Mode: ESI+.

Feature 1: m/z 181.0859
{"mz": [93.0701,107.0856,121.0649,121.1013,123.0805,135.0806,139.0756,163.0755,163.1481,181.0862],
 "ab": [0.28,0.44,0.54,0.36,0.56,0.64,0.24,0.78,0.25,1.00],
 "label": ["C7H9+ (loss of C3H4O3)","C8H11+ (loss of C2H2O3)","C8H9O+ (loss of C2H4O2)","","C8H11O+ (loss of C2H2O2)","C9H11O+ (loss of CH2O2)","C8H11O2+ (loss of C2H2O)","C10H11O2+ (loss of H2O)","","C10H13O3+ precursor"]}
-> Composition C10H13O3+; not identified further. (p = 1.00). It comes off at 565 s.

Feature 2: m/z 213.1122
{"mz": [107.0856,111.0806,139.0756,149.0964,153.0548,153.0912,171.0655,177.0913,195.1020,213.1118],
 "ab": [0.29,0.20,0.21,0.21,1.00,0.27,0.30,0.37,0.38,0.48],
 "label": ["C8H11+","C7H11O+","C8H11O2+ (loss of C3H6O2)","C10H13O+ (loss of CH2O2 + H2O)","C8H9O3+ (loss of C3H8O)","C9H13O2+ (loss of C2H4O2)","C8H11O4+ (loss of C3H6)","C11H13O2+ (loss of 2 H2O)","C11H15O3+ (loss of H2O)","C11H17O4+ precursor"]}
-> Composition C11H17O4+; not identified further. (p = 1.00). It comes off at 543 s.

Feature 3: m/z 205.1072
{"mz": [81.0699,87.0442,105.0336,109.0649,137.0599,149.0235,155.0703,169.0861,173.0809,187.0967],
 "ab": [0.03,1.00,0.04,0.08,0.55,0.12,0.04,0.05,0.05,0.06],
 "label": ["","C4H7O2+","","C7H9O+ (loss of C2H8O4)","C8H9O2+ (loss of CH8O3)","","","C9H13O3+ (loss of 2 H2O)","C8H13O4+ (loss of CH4O)","C9H15O4+ (loss of H2O)"]}
-> Ion C9H17O5+, likely [M+H]+ of C9H16O5; structure open. (p = 0.86). It comes off at 556 s.

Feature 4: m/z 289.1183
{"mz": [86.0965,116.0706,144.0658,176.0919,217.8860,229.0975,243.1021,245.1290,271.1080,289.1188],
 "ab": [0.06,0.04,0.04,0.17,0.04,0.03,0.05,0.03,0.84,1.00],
 "label": ["C5H12N+","C5H10NO2+","C6H10NO3+","","","C13H13N2O2+ (loss of C2H4O2)","","C14H17N2O2+ (loss of CO2)","C15H15N2O3+ (loss of H2O)","C15H17N2O4+ precursor"]}
-> Composition C15H17N2O4+; not identified further. (p = 0.95). It comes off at 516 s.

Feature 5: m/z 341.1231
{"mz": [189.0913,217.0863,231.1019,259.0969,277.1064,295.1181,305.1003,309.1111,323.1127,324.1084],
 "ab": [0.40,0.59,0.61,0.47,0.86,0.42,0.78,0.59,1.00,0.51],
 "label": ["C12H13O2+","C13H13O3+","C14H15O3+","C15H15O4+ (loss of CH6O4)","C15H17O5+ (loss of CH2O2 + H2O)","C15H19O6+ (loss of CH2O2)","","","C16H19O7+ (loss of H2O)",""]}
-> Ion C16H21O8+, likely [M+H]+ of C16H20O8; structure open. (p = 0.91). It comes off at 544 s.

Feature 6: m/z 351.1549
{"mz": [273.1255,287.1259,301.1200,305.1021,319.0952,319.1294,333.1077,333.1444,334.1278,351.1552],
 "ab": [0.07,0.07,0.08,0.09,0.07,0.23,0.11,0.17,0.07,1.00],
 "label": ["","","","C16H17O6+ (loss of CH6N2)","","C16H19N2O5+ (loss of CH4O)","","C17H21N2O5+ (loss of H2O)","","C17H23N2O6+ precursor"]}
-> Composition C17H23N2O6+; not identified further. (p = 1.00). It comes off at 557 s.

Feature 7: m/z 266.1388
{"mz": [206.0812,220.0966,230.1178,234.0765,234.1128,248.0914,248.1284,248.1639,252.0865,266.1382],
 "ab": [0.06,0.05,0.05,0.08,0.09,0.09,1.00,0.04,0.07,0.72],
 "label": ["C11H12NO3+ (loss of C3H8O)","C12H14NO3+ (loss of C2H6O)","C14H16NO2+ (loss of 2 H2O)","","C13H16NO3+ (loss of CH4O)","","C14H18NO3+ (loss of H2O)","","","C14H20NO4+ precursor"]}
-> Composition C14H20NO4+; not identified further. (p = 1.00). It comes off at 516 s.

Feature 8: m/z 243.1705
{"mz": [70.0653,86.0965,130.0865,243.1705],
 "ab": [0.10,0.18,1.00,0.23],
 "label": ["C4H8N+","C5H12N+","C6H12NO2+","C12H23N2O3+ precursor"]}
-> Ion C12H23N2O3+, likely [M+H]+ of C12H22N2O3; structure open. Class: Carboxylic acids and derivatives. (p = 0.98). It comes off at 519 s.

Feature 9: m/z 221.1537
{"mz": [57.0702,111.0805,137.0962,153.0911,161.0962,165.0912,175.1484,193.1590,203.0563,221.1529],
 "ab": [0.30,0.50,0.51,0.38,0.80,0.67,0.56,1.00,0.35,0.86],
 "label": ["C4H9+","C7H11O+","C9H13O+ (loss of C5H8O)","C9H13O2+ (loss of C5H8)","C11H13O+ (loss of C3H8O)","C10H13O2+ (loss of C4H8)","C13H19+ (loss of CH2O2)","C13H21O+ (loss of CO)","","C14H21O2+ precursor"]}
-> Composition C14H21O2+; not identified further. (p = 1.00). It comes off at 529 s.

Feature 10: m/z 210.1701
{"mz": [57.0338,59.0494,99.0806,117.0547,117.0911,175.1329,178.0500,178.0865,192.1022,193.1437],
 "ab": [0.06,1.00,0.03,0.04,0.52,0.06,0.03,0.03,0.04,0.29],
 "label": ["C3H5O+","C3H7O+","","","C6H13O2+ (loss of C3H11NO2)","C9H19O3+ (loss of H2O + NH3)","","","","C9H21O4+ (loss of NH3)"]}
-> Ion C9H24NO4+, likely [M+NH4]+ of C9H20O4; structure open. Class: Organooxygen compounds. (p = 0.95). It comes off at 548 s.
Structure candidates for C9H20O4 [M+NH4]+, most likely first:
  1-[2-(2-hydroxypropoxy)propoxy]propan-2-ol, CC(O)COCC(C)OCC(C)O 0.14
  3-[3-(3-hydroxypropoxy)propoxy]propan-1-ol, OCCCOCCCOCCCO 0.12
  2-[2-(2-hydroxypropoxy)propoxy]propan-1-ol, CC(O)COC(C)COC(C)CO 0.07
  other 0.67

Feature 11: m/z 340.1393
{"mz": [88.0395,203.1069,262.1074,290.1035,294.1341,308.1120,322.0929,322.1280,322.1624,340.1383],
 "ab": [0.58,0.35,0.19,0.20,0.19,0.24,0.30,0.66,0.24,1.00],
 "label": ["C3H6NO2+","C13H15O2+","C14H16NO4+ (loss of C2H6O3)","C15H16NO5+ (loss of CH6O2)","C15H20NO5+ (loss of CH2O2)","","","C16H20NO6+ (loss of H2O)","","C16H22NO7+ precursor"]}
-> Composition C16H22NO7+; not identified further. (p = 0.99). It comes off at 555 s.

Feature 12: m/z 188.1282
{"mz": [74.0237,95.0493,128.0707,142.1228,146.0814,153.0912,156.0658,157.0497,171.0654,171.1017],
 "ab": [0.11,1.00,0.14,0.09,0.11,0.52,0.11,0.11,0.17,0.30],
 "label": ["C2H4NO2+","C6H7O+ (loss of C3H11NO2)","C6H10NO2+ (loss of C3H8O)","C8H16NO+ (loss of CH2O2)","C6H12NO3+ (loss of C3H6)","C9H13O2+ (loss of H2O + NH3)","","","","C9H15O3+ (loss of NH3)"]}
-> Composition C9H18NO3+; not identified further. (p = 0.99). It comes off at 527 s.

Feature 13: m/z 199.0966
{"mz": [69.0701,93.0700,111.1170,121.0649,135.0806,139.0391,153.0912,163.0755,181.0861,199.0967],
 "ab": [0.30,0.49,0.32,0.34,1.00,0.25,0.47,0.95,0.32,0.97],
 "label": ["C5H9+","C7H9+","C8H15+ (loss of C2O4)","C8H9O+ (loss of C2H6O3)","C9H11O+ (loss of CH2O2 + H2O)","C7H7O3+ (loss of C3H8O)","C9H13O2+ (loss of CH2O2)","C10H11O2+ (loss of 2 H2O)","C10H13O3+ (loss of H2O)","C10H15O4+ precursor"]}
-> Composition C10H15O4+; not identified further. (p = 1.00). It comes off at 553 s.

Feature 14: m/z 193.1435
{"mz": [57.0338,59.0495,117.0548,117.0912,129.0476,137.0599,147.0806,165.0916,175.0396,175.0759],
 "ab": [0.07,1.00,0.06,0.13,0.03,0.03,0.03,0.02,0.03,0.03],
 "label": ["C3H5O+","C3H7O+","","C6H13O2+ (loss of C3H8O2)","","","","","",""]}
-> Ion C9H21O4+, likely [M+H]+ of C9H20O4; structure open. Class: Organooxygen compounds. (p = 0.96). It comes off at 536 s.
Structure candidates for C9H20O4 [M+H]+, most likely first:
  2-[2-(2-hydroxypropoxy)propoxy]propan-1-ol, CC(O)COC(C)COC(C)CO 0.21
  3-[3-(3-hydroxypropoxy)propoxy]propan-1-ol, OCCCOCCCOCCCO 0.07
  other 0.72

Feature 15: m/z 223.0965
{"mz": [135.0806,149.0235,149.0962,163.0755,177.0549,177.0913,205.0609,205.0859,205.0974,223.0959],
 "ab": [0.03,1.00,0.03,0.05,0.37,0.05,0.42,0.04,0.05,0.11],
 "label": ["","C8H5O3+ (loss of C4H10O)","","C10H11O2+ (loss of C2H4O2)","C10H9O3+ (loss of C2H6O)","C11H13O2+ (loss of CH2O2)","","C12H13O3+ (loss of H2O)","","C12H15O4+ precursor"]}
-> Ion C12H15O4+, likely [M+H]+ of C12H14O4; structure open. (p = 0.97). It comes off at 564 s.
Structure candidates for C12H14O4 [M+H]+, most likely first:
  Diethyl phthalate, CCOC(=O)c1ccccc1C(=O)OCC 0.18
  other 0.82

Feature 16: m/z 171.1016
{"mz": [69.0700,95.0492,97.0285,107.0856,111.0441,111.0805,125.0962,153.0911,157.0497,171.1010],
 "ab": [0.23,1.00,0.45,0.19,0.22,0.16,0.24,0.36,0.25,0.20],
 "label": ["C5H9+","C6H7O+ (loss of C3H8O2)","C5H5O2+ (loss of C4H10O)","C8H11+ (loss of CH2O2 + H2O)","C6H7O2+ (loss of C3H8O)","C7H11O+ (loss of C2H4O2)","C8H13O+ (loss of CH2O2)","C9H13O2+ (loss of H2O)","","C9H15O3+ precursor"]}
-> Composition C9H15O3+; not identified further. (p = 1.00). It comes off at 531 s.

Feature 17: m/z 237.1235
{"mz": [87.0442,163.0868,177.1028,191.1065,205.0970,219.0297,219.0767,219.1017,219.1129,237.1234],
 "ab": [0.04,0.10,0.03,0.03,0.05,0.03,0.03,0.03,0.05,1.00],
 "label": ["C4H7O2+","C9H11N2O+ (loss of C3H6O2)","C10H13N2O+ (loss of C2H4O2)","","C11H13N2O2+ (loss of CH4O)","","","","C12H15N2O2+ (loss of H2O)","C12H17N2O3+ precursor"]}
-> Ion formula probably C12H17N2O3+. (p = 0.89). It comes off at 516 s.

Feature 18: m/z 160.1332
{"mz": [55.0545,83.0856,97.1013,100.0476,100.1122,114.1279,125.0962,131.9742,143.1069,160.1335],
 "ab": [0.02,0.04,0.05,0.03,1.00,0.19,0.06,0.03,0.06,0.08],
 "label": ["","","C7H13+ (loss of CH5NO2)","","C6H14N+ (loss of C2H4O2)","C7H16N+ (loss of CH2O2)","C8H13O+ (loss of H2O + NH3)","","C8H15O2+ (loss of NH3)","C8H18NO2+ precursor"]}
-> Composition C8H18NO2+; not identified further. (p = 1.00). It comes off at 526 s.

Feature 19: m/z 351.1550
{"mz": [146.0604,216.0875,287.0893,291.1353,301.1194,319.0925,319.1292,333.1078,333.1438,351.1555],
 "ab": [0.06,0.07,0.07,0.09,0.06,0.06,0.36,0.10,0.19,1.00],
 "label": ["C9H8NO+","C9H14NO5+","","","C16H17N2O4+ (loss of CH6O2)","","C16H19N2O5+ (loss of CH4O)","","","C17H23N2O6+ precursor"]}
-> Composition C17H23N2O6+; not identified further. (p = 1.00). It comes off at 513 s.

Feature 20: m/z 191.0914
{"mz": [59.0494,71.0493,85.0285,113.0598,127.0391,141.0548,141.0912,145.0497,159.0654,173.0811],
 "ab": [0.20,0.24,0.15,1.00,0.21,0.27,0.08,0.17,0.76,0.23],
 "label": ["C3H7O+","C4H7O+","C4H5O2+","C6H9O2+ (loss of C2H6O3)","C6H7O3+ (loss of C2H8O2)","C7H9O3+ (loss of CH6O2)","","C6H9O4+ (loss of C2H6O)","C7H11O4+ (loss of CH4O)","C8H13O4+ (loss of H2O)"]}
-> Ion C8H15O5+, likely [M+H]+ of C8H14O5; structure open. (p = 0.99). It comes off at 548 s.

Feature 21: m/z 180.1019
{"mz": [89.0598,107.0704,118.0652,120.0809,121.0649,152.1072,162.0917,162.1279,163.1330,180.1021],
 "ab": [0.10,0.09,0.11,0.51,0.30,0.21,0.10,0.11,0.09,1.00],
 "label": ["","","C8H8N+ (loss of C2H6O2)","C8H10N+ (loss of C2H4O2)","C8H9O+ (loss of C2H5NO)","C9H14NO+ (loss of CO)","C10H12NO+ (loss of H2O)","","","C10H14NO2+ precursor"]}
-> Composition C10H14NO2+; not identified further. Possibly formed in the source. (p = 1.00). It comes off at 535 s.

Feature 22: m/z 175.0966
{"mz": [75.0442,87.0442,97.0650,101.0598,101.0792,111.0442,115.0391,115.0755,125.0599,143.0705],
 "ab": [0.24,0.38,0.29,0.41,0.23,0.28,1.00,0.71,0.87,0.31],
 "label": ["C3H7O2+","C4H7O2+ (loss of C4H8O2)","C6H9O+ (loss of C2H6O3)","C5H9O2+ (loss of C3H6O2)","","C6H7O2+ (loss of C2H8O2)","C5H7O3+ (loss of C3H8O)","C6H11O2+ (loss of C2H4O2)","C7H9O2+ (loss of CH6O2)","C7H11O3+ (loss of CH4O)"]}
-> Ion C8H15O4+, likely [M+H]+ of C8H14O4; structure open. (p = 0.83). It comes off at 518 s.

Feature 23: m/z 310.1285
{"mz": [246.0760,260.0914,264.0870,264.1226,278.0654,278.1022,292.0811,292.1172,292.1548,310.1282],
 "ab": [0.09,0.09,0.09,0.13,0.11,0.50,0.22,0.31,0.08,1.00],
 "label": ["C13H12NO4+ (loss of C2H8O2)","C14H14NO4+ (loss of CH6O2)","C13H14NO5+ (loss of C2H6O)","C14H18NO4+ (loss of CH2O2)","","C14H16NO5+ (loss of CH4O)","","","","C15H20NO6+ precursor"]}
-> Composition C15H20NO6+; not identified further. (p = 1.00). It comes off at 534 s.

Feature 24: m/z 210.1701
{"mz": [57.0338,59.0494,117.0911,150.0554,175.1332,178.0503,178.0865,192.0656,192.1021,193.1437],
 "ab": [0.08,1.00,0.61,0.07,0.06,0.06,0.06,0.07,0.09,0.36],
 "label": ["C3H5O+","C3H7O+","C6H13O2+ (loss of C3H11NO2)","","C9H19O3+ (loss of H2O + NH3)","","","","","C9H21O4+ (loss of NH3)"]}
-> Ion C9H24NO4+, likely [M+NH4]+ of C9H20O4; structure open. Class: Organooxygen compounds. (p = 0.98). It comes off at 527 s.

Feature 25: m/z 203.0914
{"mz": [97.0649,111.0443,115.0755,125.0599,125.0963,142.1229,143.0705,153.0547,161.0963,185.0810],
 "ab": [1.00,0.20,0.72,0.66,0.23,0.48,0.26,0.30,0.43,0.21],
 "label": ["C6H9O+","C6H7O2+ (loss of C3H8O3)","C6H11O2+ (loss of C3H4O3)","C7H9O2+ (loss of C2H6O3)","C8H13O+ (loss of CH2O4)","","C7H11O3+ (loss of C2H4O2)","C8H9O3+ (loss of CH6O2)","","C9H13O4+ (loss of H2O)"]}
-> Composition C9H15O5+; not identified further. (p = 1.00). It comes off at 537 s.

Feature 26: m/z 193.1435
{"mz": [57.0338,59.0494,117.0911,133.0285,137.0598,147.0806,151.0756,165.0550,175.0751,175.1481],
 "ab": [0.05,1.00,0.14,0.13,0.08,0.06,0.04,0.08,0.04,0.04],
 "label": ["C3H5O+","C3H7O+","C6H13O2+ (loss of C3H8O2)","","","","","","",""]}
-> Ion C9H21O4+, likely [M+H]+ of C9H20O4; structure open. (p = 0.95). It comes off at 515 s.
Structure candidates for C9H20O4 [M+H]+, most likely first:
  2-[2-(2-hydroxypropoxy)propoxy]propan-1-ol, CC(O)COC(C)COC(C)CO 0.21
  3-[3-(3-hydroxypropoxy)propoxy]propan-1-ol, OCCCOCCCOCCCO 0.07
  other 0.72

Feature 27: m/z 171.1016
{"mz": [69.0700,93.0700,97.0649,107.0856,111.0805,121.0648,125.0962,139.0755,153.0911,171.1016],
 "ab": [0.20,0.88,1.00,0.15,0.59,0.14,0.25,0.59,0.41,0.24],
 "label": ["C5H9+","C7H9+ (loss of C2H6O3)","C6H9O+ (loss of C3H6O2)","C8H11+ (loss of CH2O2 + H2O)","C7H11O+ (loss of C2H4O2)","C8H9O+ (loss of CH6O2)","","C8H11O2+ (loss of CH4O)","C9H13O2+ (loss of H2O)","C9H15O3+ precursor"]}
-> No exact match. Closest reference: Methyl jasmonate, CCC=CCC1C(=O)CCC1CC(=O)OC ([M+H]+ 225.1485), shifted by -54.0470 (-C4H6). (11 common, 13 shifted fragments) Formula C9H14O3, [M+H]+. The link is tentative. It comes off at 560 s.

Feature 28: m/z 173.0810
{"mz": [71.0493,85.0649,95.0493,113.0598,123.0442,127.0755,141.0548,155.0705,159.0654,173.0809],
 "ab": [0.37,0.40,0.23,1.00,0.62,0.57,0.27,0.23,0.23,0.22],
 "label": ["C4H7O+","C5H9O+ (loss of C3H4O3)","C6H7O+ (loss of C2H6O3)","C6H9O2+ (loss of C2H4O2)","C7H7O2+ (loss of CH6O2)","C7H11O2+ (loss of CH2O2)","C7H9O3+ (loss of CH4O)","C8H11O3+ (loss of H2O)","C7H11O4+ (loss of CH2)","C8H13O4+ precursor"]}
-> Composition C8H13O4+; not identified further. (p = 1.00). It comes off at 552 s.

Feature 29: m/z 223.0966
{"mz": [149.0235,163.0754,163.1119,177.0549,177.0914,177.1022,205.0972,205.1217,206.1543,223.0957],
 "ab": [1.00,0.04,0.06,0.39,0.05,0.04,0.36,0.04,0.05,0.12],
 "label": ["C8H5O3+ (loss of C4H10O)","C10H11O2+ (loss of C2H4O2)","","C10H9O3+ (loss of C2H6O)","C11H13O2+ (loss of CH2O2)","","","","","C12H15O4+ precursor"]}
-> Ion C12H15O4+, likely [M+H]+ of C12H14O4; structure open. (p = 0.98). It comes off at 543 s.
Structure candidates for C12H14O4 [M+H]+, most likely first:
  Diethyl phthalate, CCOC(=O)c1ccccc1C(=O)OCC 0.18
  other 0.82

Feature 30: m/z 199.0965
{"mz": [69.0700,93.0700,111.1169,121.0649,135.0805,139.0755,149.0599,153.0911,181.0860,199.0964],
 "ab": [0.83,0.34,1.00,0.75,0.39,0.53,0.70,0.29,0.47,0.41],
 "label": ["C5H9+","C7H9+","C8H15+ (loss of C2O4)","C8H9O+ (loss of C2H6O3)","C9H11O+ (loss of CH2O2 + H2O)","C8H11O2+ (loss of C2H4O2)","C9H9O2+ (loss of CH6O2)","C9H13O2+ (loss of CH2O2)","C10H13O3+ (loss of H2O)","C10H15O4+ precursor"]}
-> Composition C10H15O4+; not identified further. (p = 1.00). It comes off at 532 s.

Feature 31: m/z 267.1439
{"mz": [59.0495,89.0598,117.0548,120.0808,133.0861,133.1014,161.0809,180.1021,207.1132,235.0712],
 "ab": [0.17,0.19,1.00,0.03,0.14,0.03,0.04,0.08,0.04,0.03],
 "label": ["C3H7O+","C4H9O2+","C5H9O3+","","C6H13O3+","","C7H13O4+","","",""]}
-> Ion C11H23O7+, likely [M+H]+ of C11H22O7; structure open. Class: Carboxylic acids and derivatives. (p = 0.95). It comes off at 528 s.
Structure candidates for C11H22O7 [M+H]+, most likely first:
  COC(=O)COCCOCCOCCOCCO 0.22
  other 0.78

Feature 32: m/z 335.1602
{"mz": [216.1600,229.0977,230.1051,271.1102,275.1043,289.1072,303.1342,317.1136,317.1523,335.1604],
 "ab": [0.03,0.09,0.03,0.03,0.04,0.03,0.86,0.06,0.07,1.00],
 "label": ["","C13H13N2O2+","","","","","C16H19N2O4+ (loss of CH4O)","","","C17H23N2O5+ precursor"]}
-> Ion formula probably C17H23N2O5+. (p = 0.73). It comes off at 524 s.

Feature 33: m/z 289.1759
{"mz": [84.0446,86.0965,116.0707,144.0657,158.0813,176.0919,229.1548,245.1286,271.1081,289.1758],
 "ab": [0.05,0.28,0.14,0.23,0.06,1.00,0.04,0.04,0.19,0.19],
 "label": ["C4H6NO+","C5H12N+","C5H10NO2+","C6H10NO3+","C7H12NO3+","C7H14NO4+","C11H21N2O3+ (loss of C2H4O2)","","","C13H25N2O5+ precursor"]}
-> Ion C13H25N2O5+, likely [M+H]+ of C13H24N2O5; structure open. Class: Carboxylic acids and derivatives. (p = 0.97). It comes off at 527 s.

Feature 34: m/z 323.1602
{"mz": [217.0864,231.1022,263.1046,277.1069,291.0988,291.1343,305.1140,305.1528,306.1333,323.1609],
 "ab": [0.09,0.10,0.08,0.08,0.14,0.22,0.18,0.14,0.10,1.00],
 "label": ["C13H13O3+","C14H15O3+ (loss of C2H8N2O2)","","C15H17O5+ (loss of CH6N2)","","C15H19N2O4+ (loss of CH4O)","","","C16H20NO5+ (loss of NH3)","C16H23N2O5+ precursor"]}
-> Composition C16H23N2O5+; not identified further. (p = 0.99). It comes off at 558 s.

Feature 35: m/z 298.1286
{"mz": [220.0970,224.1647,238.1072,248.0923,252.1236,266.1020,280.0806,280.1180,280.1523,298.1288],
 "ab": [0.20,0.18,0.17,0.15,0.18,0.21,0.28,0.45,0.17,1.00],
 "label": ["C12H14NO3+ (loss of C2H6O3)","","C12H16NO4+ (loss of C2H4O2)","C13H14NO4+ (loss of CH6O2)","C13H18NO4+ (loss of CH2O2)","C13H16NO5+ (loss of CH4O)","","C14H18NO5+ (loss of H2O)","","C14H20NO6+ precursor"]}
-> Composition C14H20NO6+; not identified further. (p = 0.99). It comes off at 538 s.

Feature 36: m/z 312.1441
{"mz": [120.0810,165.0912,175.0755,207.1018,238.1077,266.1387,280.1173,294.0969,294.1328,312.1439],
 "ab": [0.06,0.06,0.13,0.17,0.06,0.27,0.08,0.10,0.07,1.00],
 "label": ["C8H10N+","C10H13O2+","C11H11O2+","C12H15O3+","C12H16NO4+ (loss of C3H6O2)","C14H20NO4+ (loss of CH2O2)","C14H18NO5+ (loss of CH4O)","","","C15H22NO6+ precursor"]}
-> Ion C15H22NO6+, likely [M+H]+ of C15H21NO6; structure open. (p = 0.89). It comes off at 565 s.
Structure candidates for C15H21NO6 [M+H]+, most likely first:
  Domoic acid, CC(=CC=CC(C)C(=O)O)C1CNC(C(=O)O)C1CC(=O)O 0.22
  other 0.78

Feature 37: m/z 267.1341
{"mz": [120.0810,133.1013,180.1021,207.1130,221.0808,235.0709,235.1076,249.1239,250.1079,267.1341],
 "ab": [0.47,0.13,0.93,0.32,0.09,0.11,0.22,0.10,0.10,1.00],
 "label": ["C8H10N+","C10H13+","C10H14NO2+ (loss of C3H5NO2)","C11H15N2O2+ (loss of C2H4O2)","C12H13O4+ (loss of CH6N2)","","C12H15N2O3+ (loss of CH4O)","C13H17N2O3+ (loss of H2O)","C13H16NO4+ (loss of NH3)","C13H19N2O4+ precursor"]}
-> Ion C13H19N2O4+, likely [M+H]+ of C13H18N2O4; structure open. Class: Carboxylic acids and derivatives. (p = 0.97). It comes off at 523 s.
Structure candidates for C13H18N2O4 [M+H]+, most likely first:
  COC(=O)C(Cc1ccccc1)NC(=O)C(N)CO (in silico) 0.19
  other 0.81

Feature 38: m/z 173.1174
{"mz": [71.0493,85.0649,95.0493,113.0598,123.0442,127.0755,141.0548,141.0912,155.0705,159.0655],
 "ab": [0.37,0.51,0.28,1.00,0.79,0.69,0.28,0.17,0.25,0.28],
 "label": ["C4H7O+","C5H9O+ (loss of C4H8O2)","C6H7O+ (loss of C3H10O2)","C6H9O2+ (loss of C3H8O)","","C7H11O2+ (loss of C2H6O)","","C8H13O2+ (loss of CH4O)","",""]}
-> Ion C9H17O3+, likely [M+H]+ of C9H16O3; structure open. (p = 0.93). It comes off at 553 s.

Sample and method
Source given for the study: environmental samples
Run details: material: algae extract 45% in marine DOM; extract: PPL solid-phase extraction; method: laboratory 24
Study: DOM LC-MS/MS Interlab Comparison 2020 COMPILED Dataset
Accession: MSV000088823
